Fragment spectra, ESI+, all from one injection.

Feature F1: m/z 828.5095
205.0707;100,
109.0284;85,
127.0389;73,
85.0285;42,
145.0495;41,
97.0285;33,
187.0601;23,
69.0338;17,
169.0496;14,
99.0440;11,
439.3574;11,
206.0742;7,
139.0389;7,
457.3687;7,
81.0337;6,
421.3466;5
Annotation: Likely formula C43H70O14 ([M+NH4]+, ion C43H74NO14+). tR 4.4 min.

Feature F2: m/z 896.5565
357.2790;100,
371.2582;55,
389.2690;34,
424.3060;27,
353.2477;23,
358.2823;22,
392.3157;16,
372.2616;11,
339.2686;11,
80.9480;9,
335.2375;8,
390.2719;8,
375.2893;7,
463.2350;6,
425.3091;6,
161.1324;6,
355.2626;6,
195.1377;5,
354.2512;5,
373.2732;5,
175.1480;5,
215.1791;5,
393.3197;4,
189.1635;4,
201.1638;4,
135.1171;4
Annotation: No confident match or formula. tR 4.3 min.

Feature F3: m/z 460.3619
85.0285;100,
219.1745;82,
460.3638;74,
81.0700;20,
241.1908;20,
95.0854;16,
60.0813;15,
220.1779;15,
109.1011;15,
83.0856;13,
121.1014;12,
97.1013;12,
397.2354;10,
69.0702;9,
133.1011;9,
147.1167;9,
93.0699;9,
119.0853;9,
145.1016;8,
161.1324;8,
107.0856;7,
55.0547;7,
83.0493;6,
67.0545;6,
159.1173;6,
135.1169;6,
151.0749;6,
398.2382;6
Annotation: Lipid: CAR 18:0;O2 (C25H49NO6, [M+H]+). tR 4.2 min.

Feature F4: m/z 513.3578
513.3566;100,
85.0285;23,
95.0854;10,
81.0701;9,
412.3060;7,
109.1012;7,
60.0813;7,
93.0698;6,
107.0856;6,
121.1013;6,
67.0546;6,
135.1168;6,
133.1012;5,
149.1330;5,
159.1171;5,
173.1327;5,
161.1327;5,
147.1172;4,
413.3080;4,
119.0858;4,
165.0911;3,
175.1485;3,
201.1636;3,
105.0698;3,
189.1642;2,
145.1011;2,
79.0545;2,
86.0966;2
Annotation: Ion formula C32H49O5+; adduct and structure open. tR 4.4 min.

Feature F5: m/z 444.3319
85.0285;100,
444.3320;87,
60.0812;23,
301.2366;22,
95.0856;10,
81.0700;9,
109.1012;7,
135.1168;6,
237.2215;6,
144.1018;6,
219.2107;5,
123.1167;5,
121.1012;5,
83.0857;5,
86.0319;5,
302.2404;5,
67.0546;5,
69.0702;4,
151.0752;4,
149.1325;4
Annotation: Level 3: CAR 17:1;O2 | C24H45NO6 | [M+H]+. tR 4.5 min.

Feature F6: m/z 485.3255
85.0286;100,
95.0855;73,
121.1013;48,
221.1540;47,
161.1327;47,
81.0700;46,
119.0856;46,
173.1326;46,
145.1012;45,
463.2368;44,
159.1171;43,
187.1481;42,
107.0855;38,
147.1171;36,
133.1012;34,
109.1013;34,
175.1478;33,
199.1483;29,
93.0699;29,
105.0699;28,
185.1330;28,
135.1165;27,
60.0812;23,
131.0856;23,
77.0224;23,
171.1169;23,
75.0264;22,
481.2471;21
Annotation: Fragment formulas: 95.0855 C7H11+, 85.0286 C4H5O2+. Ion formula C30H45O5+; adduct and structure open. tR 4.2 min.

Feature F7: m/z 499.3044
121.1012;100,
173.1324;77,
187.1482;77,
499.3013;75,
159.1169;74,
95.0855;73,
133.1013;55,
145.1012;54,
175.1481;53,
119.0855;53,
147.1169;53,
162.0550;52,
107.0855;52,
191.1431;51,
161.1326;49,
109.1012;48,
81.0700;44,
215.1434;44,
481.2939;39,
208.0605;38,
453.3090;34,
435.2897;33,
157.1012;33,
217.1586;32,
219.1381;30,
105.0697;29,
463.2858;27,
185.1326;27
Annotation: No annotation. tR 4.4 min.

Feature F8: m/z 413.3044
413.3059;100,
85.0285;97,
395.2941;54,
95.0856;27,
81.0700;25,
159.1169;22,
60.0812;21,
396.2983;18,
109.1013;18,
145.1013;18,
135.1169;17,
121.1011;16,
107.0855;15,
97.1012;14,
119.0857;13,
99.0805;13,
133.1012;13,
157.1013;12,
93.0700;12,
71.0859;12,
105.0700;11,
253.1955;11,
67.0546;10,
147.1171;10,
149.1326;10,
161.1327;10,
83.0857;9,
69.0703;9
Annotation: Tentative composition C27H41O3+. tR 4.3 min.

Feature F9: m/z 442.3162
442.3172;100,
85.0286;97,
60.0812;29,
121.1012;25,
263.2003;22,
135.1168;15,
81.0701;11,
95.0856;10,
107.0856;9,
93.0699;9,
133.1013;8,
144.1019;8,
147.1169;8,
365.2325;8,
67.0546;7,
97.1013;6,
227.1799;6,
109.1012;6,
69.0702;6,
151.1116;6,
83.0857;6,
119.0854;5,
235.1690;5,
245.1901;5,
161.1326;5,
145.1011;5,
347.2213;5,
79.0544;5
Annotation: Main product ions: 85.0286 C4H5O2+, 60.0812 C3H10N+. acylcarnitine; CAR 17:2;O2; C24H43NO6; [M+H]+. tR 4.3 min.

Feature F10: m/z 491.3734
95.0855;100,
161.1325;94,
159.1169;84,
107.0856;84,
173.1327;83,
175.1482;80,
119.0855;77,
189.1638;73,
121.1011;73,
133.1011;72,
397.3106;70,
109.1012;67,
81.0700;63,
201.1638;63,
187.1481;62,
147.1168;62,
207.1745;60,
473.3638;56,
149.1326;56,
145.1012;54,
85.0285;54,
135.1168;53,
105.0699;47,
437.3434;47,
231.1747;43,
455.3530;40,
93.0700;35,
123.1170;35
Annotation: Fragment formulas: 161.1325 C12H17+, 159.1169 C12H15+, 95.0855 C7H11+. Level 3: related to the [M+H]+ ion of Protopanaxatriol, CC(C)=CCCC(C)(O)C1CCC2(C)C1C(O)CC1C3(C)CCC(O)C(C)(C)C3C(O)CC12C, with +O -H2 (+13.9793 Da). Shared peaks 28, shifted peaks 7. Formula C30H50O5, [M+H]+. Treat the relationship as a lead only. tR 4.4 min.

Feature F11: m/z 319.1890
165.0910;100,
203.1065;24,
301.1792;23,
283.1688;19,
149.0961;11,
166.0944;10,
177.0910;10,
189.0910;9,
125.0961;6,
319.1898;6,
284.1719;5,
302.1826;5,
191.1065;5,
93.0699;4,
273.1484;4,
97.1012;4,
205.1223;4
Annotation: Fragment formulas: 203.1065 C13H15O2+, 165.0910 C10H13O2+. Ion formula C19H27O4+; adduct and structure open. tR 4.3 min.

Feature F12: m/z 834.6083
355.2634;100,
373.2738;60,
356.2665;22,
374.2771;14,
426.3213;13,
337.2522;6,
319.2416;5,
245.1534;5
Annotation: Main product ions: 373.2738 C24H37O3+, 355.2634 C24H35O2+. Ion formula C48H84NO10+; adduct and structure open. tR 4.3 min.

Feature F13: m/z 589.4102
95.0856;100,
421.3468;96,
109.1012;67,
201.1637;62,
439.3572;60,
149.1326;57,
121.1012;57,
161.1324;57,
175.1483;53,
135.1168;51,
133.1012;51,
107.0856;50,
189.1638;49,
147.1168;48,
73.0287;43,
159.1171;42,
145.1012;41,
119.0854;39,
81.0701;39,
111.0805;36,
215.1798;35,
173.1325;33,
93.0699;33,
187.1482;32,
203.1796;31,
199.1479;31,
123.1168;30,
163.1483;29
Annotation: Ion formula C35H57O7+; adduct and structure open. tR 4.5 min.

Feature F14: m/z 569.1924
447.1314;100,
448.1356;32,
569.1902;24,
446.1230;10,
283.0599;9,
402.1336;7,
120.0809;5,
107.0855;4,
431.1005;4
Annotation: No annotation. tR 4.2 min.

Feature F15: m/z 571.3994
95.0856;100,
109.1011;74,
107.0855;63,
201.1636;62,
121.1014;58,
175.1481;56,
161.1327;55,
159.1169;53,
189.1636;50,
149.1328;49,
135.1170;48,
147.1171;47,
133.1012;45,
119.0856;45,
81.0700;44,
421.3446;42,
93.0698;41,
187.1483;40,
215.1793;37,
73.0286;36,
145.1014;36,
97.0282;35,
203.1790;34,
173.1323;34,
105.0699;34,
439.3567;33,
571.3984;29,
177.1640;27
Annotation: Main product ions: 109.1011 C8H13+, 107.0855 C8H11+, 95.0856 C7H11+. Ion formula C35H55O6+; adduct and structure open. tR 4.5 min.

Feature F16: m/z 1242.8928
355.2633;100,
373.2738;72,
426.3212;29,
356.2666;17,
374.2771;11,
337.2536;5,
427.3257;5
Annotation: Unknown. tR 4.3 min.

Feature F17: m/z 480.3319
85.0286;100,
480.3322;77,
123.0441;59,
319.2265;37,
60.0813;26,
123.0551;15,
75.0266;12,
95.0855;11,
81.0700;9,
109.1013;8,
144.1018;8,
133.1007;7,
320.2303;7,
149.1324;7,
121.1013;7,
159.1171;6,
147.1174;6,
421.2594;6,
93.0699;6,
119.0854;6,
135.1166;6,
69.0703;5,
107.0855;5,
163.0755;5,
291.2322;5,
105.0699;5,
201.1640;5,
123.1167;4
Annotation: acylcarnitine; CAR 20:4;O2; C27H45NO6; [M+H]+. tR 4.4 min.

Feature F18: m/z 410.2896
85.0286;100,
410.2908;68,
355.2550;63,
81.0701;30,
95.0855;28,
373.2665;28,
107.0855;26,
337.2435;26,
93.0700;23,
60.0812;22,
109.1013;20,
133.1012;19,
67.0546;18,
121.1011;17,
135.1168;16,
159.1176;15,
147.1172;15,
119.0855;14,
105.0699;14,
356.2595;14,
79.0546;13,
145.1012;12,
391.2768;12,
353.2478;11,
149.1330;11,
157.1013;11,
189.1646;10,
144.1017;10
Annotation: acylcarnitine; CAR 16:3;O; C23H39NO5; [M+H]+. tR 4.3 min.

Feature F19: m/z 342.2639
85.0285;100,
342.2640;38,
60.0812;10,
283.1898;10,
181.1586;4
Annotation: [M+H]+ of CAR 12:1, C19H35NO4 (rule-based lipid annotation). tR 4.3 min.

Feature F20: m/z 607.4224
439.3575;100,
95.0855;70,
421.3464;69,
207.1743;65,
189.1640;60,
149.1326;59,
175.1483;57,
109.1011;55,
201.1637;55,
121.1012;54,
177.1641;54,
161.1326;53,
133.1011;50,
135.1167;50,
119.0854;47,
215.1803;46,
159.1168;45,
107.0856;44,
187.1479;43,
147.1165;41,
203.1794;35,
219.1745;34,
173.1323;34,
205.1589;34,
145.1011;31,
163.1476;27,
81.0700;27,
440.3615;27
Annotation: Likely formula C35H58O8 ([M+H]+, ion C35H59O8+). tR 4.4 min.
Structure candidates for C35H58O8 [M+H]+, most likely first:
- CC1(C)CC2C3=CCC4C5(C)CCC(O)C(C)(CO)C5CCC4(C)C3(C)CCC2(C)C(OC2OCC(O)C(O)C2O)C1O 13%
- CC1(C)CC2C3=CCC4C5(C)CCC(O)C(C)(CO)C5CCC4(C)C3(C)CCC2(C)C(O)C1OC1OCC(O)C(O)C1O 5%
- none of these 82%

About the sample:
Source: Mus musculus
Mass spectrometer: Q Exactive
Study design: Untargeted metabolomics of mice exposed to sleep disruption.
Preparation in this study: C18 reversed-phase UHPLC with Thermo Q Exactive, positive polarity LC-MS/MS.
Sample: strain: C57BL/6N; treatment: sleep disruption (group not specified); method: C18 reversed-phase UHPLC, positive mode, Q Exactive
Study: ONR MouseStudy
